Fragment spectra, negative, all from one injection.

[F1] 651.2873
strong (>30%): 88.9881 [C2HO4-]
medium (5-30%): 60.9931 [CHO3-] 89.0245 [C3H5O3-]
What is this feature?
Formula only (level 4): ion C29H47O16-; adduct uncertain. Energy setting: 27.5.

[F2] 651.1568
strong (>30%): 227.0349 [C13H7O4-] 255.0298 284.0325 [C15H8O6-•] 285.0401 651.1564 [C29H31O17- (precursor)]
medium (5-30%): 229.0503 [C13H9O4-] 256.0351 257.0453 [C14H9O5-] 283.0251 286.0435 591.1366 [C27H27O15- (loss of C2H4O2)]
What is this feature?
C29H31O17-; most likely C29H32O17 as [M-H]-. No structure assigned. Energy setting: 27.5.

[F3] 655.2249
strong (>30%): 61.9883 241.0509 [C14H9O4-] 256.0742 [C15H12O4-•] 271.0977 [C16H15O4-] 579.2083 [C28H35O13- (loss of C2H4O3)]
medium (5-30%): 59.0137 [C2H3O2-] 71.0138 [C3H3O2-] 72.9931 [C2HO3-] 75.0087 [C2H3O3-] 85.0295 [C4H5O2-] 89.0245 [C3H5O3-] 101.0247 [C4H5O3-] 213.0554 [C13H9O3-] 255.0657 257.0770 272.0999 433.1502 [C22H25O9-] 580.2112
Best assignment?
The ion is C30H39O16-. Energy setting: 27.5.

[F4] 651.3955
strong (>30%): 59.0138 [C2H3O2-] 71.0138 [C3H3O2-] 101.0245 [C4H5O3-] 489.3434 [C26H49O8- (loss of C6H10O5)] 651.3962 [C32H59O13- (precursor)]
medium (5-30%): 61.9884 73.0295 [C3H5O2-] 83.0139 [C4H3O2-] 85.0295 [C4H5O2-] 89.0245 [C3H5O3-] 95.0138 [C5H3O2-] 99.0088 [C4H3O3-] 113.0245 [C5H5O3-] 490.3466
weak (<5%): 57.0344 [C3H5O-] 161.0451 [C6H9O5-]
Which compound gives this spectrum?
C32H59O13-; most likely C32H60O13 as [M-H]-. No structure assigned. Energy setting: 27.5.

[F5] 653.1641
strong (>30%): 117.0710 [C9H9-] 161.0607 [C10H9O2-] 205.0505 [C11H9O4-] 511.1455 [C23H27O13- (loss of C7H7ClO)]
medium (5-30%): 59.0138 [C2H3O2-] 61.9883 71.0138 [C3H3O2-] 91.0554 [C7H7-]
weak (<5%): 73.0294 [C3H5O2-] 206.0535 512.1481
Annotation?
The ion is C30H34ClO14-. Energy setting: 27.5.

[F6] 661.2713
strong (>30%): 59.0138 [C2H3O2-] 61.9883 455.2286 [C23H35O9-]
medium (5-30%): 71.0138 [C3H3O2-] 73.0296 [C3H5O2-] 83.0141 [C4H3O2-] 85.0295 [C4H5O2-] 89.0244 [C3H5O3-] 101.0246 [C4H5O3-] 113.0245 [C5H5O3-] 119.0353 [C4H7O4-] 456.2326
What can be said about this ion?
The ion is C30H45O16-. Energy setting: 27.5.

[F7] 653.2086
strong (>30%): 253.0506 [C15H9O4-] 254.0583 [C15H10O4-•] 269.0818 [C16H13O4-] 431.1345 [C22H23O9-]
medium (5-30%): 59.0138 [C2H3O2-] 61.9883 123.0452 [C7H7O2-] 153.0558 [C8H9O3-] 211.0398 [C13H7O3-] 239.0349 268.0740 270.0849 285.0403 [C15H9O6-] 315.1088 [C14H19O8-] 432.1371
Annotation?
The ion is C30H37O16-. Energy setting: 27.5.

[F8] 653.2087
strong (>30%): 254.0583 [C15H10O4-•] 269.0818 [C16H13O4-] 431.1344
medium (5-30%): 61.9883 211.0400 [C13H7O3-] 239.0349 270.0857 432.1373
weak (<5%): 255.0619
Annotation?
C30H37O16-; most likely C28H34O14 as [M+CH3COO]-. No structure assigned. Energy setting: 27.5.

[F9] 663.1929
strong (>30%): 191.0561 [C7H11O6-]
medium (5-30%): 87.0088 [C3H3O3-] 93.0346 [C6H5O-] 163.0401 [C9H7O3-] 173.0454 [C7H9O5-] 337.0929 [C16H17O8-]
weak (<5%): 85.0295 [C4H5O2-] 119.0503 [C8H7O-]
What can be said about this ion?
Tentative composition C31H35O16-. Energy setting: 27.5.

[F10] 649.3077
strong (>30%): 59.0138 [C2H3O2-] 71.0138 [C3H3O2-] 101.0244 [C4H5O3-] 545.2965 [C27H45O11- (loss of C3H4O4)] 563.3073 [C27H47O12- (loss of C3H2O3)]
medium (5-30%): 61.9883 73.0296 [C3H5O2-] 85.0295 [C4H5O2-] 87.0087 [C3H3O3-] 87.0452 [C4H7O2-] 89.0245 [C3H5O3-] 99.0090 [C4H3O3-] 113.0245 [C5H5O3-] 161.0453 [C6H9O5-] 351.2180 [C20H31O5-] 399.2380 417.2496 [C21H37O8-] 564.3112
Which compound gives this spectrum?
The ion is C30H49O15-. Energy setting: 27.5.

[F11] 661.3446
strong (>30%): 59.0139 [C2H3O2-] 71.0138 [C3H3O2-] 89.0244 [C3H5O3-] 277.2174 [C18H29O2-] 341.1087 [C12H21O11-]
medium (5-30%): 61.9883 85.0294 [C4H5O2-] 87.0088 [C3H3O3-] 101.0246 [C4H5O3-] 113.0242 [C5H5O3-] 119.0351 [C4H7O4-] 143.0348 [C6H7O4-] 150.0266 161.0452 [C6H9O5-] 179.0559 [C6H11O6-] 323.0974 577.2717 601.3182
Annotation?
The ion is C32H53O14-. Energy setting: 27.5.

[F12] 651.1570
strong (>30%): 227.0349 [C13H7O4-] 255.0299 284.0326 [C15H8O6-•] 285.0403 [C15H9O6-] 651.1565 [C29H31O17- (precursor)]
medium (5-30%): 229.0504 [C13H9O4-] 256.0355 257.0456 [C14H9O5-] 286.0440 609.1459 [C27H29O16- (loss of C2H2O)]
What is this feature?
C29H31O17-; most likely C29H32O17 as [M-H]-. No structure assigned. Likely class: Flavonoids. Energy setting: 27.5.

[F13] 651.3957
strong (>30%): 59.0138 [C2H3O2-] 61.9883 71.0138 [C3H3O2-] 101.0245 [C4H5O3-] 505.3384 [C26H49O9- (loss of C6H10O4)] 651.3966 [C32H59O13- (precursor)]
medium (5-30%): 73.0295 [C3H5O2-] 83.0140 [C4H3O2-] 85.0295 [C4H5O2-] 87.0088 [C3H3O3-] 89.0244 [C3H5O3-] 113.0245 [C5H5O3-] 119.0349 [C4H7O4-] 143.0350 [C6H7O4-] 163.0616 [C6H11O5-] 205.0714 [C8H13O6-] 343.2848 506.3394
What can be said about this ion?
The ion is C32H59O13-. Energy setting: 27.5.

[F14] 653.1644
strong (>30%): 117.0711 [C9H9-] 161.0607 [C10H9O2-] 205.0506 [C11H9O4-] 511.1464 [C23H27O13- (loss of C7H7ClO)]
medium (5-30%): 59.0139 [C2H3O2-] 61.9883 71.0137 [C3H3O2-] 91.0552 [C7H7-] 101.0244 [C4H5O3-] 162.0638 206.0534 491.3587
weak (<5%): 115.0552 [C9H7-] 118.0742 187.0395
What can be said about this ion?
The ion is C30H34ClO14-. Energy setting: 27.5.

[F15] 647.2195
strong (>30%): 59.0138 [C2H3O2-]
medium (5-30%): 71.0138 [C3H3O2-] 101.0246 [C4H5O3-] 145.0295 [C9H5O2-] 235.1187 [C10H19O6-] 277.1297 [C12H21O7-]
weak (<5%): 85.0296 [C4H5O2-] 325.0935 [C15H17O8-]
What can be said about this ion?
Tentative composition C28H39O17-. Energy setting: 27.5.

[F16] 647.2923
strong (>30%): 59.0138 [C2H3O2-] 61.9883 71.0138 [C3H3O2-] 89.0245 [C3H5O3-] 101.0244 [C4H5O3-] 113.0244 [C5H5O3-] 543.2815 [C27H43O11- (loss of C3H4O4)]
medium (5-30%): 72.9931 [C2HO3-] 73.0295 [C3H5O2-] 83.0140 [C4H3O2-] 85.0295 [C4H5O2-] 87.0089 [C3H3O3-] 95.0139 [C5H3O2-] 119.0352 [C4H7O4-] 143.0347 [C6H7O4-] 161.0456 [C6H9O5-] 179.0563 [C6H11O6-] 561.2917 [C27H45O12- (loss of C3H2O3)]
What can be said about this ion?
The ion is C30H47O15-. Energy setting: 27.5.

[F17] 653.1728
strong (>30%): 108.0217 [C6H4O2-•] 152.0115 [C7H4O4-•] 153.0195 [C7H5O4-] 177.0193 [C9H5O4-] 315.0721 [C13H15O9-] 339.0718 383.0617
medium (5-30%): 59.0138 [C2H3O2-] 61.9883 71.0139 [C3H3O2-] 109.0297 [C6H5O2-] 123.0455 [C7H7O2-] 316.0751 401.0726 [C16H17O12-] 653.1708 [C29H33O17- (precursor)]
weak (<5%): 101.0245 [C4H5O3-] 113.0245 [C5H5O3-]
Best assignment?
C29H33O17-; most likely C29H34O17 as [M-H]-. No structure assigned. Energy setting: 27.5.

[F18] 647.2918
strong (>30%): 59.0138 [C2H3O2-] 61.9883 71.0138 [C3H3O2-] 101.0244 [C4H5O3-] 543.2808 [C27H43O11- (loss of C3H4O4)] 561.2912
medium (5-30%): 73.0295 [C3H5O2-] 83.0138 [C4H3O2-] 85.0295 [C4H5O2-] 89.0245 [C3H5O3-] 95.0138 [C5H3O2-] 113.0245 [C5H5O3-] 119.0350 [C4H7O4-] 161.0454 [C6H9O5-] 399.2376 544.2880 562.2943 603.3010
What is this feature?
The ion is C30H47O15-. Energy setting: 27.5.

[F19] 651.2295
strong (>30%): 59.0138 [C2H3O2-] 88.9881 [C2HO4-] 271.0611 [C15H11O5-] 286.0848 [C16H14O5-•] 301.1080 [C17H17O5-]
medium (5-30%): 60.9930 [CHO3-] 61.9883 71.0138 [C3H3O2-] 85.0294 [C4H5O2-] 89.0245 [C3H5O3-] 101.0244 [C4H5O3-] 255.0301 256.0378 [C14H8O5-•] 270.0528 285.0767 [C16H13O5-] 505.1714 [C25H29O11- (loss of C6H10O4)] 609.2168 651.2295 [C31H39O15- (precursor)]
What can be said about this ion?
The ion is C31H39O15-. Energy setting: 27.5.

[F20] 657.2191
strong (>30%): 160.0166 175.0399 [C10H7O3-] 241.0506 [C14H9O4-] 256.0739 [C15H12O4-•] 271.0975 [C16H15O4-] 337.0927 [C16H17O8-]
medium (5-30%): 132.0216 134.0374 [C8H6O2-•] 136.0166 [C7H4O3-•] 137.0247 [C7H5O3-] 151.0400 [C8H7O3-] 193.0504 [C10H9O4-] 213.0553 [C13H9O3-] 281.0669 [C13H13O7-] 319.1189 [C17H19O6-] 338.0950 477.1402 [C23H25O11- (loss of C10H12O3)] 657.2175 [C33H37O14- (precursor)]
What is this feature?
C33H37O14-; most likely C33H38O14 as [M-H]-. No structure assigned. Energy setting: 27.5.

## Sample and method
Source given for the study: Arundina graminifolia
Instrument: Q Exactive
Dataset: Reference metabolome of Arundina graminifolia, several tissues, redundant spectra removed
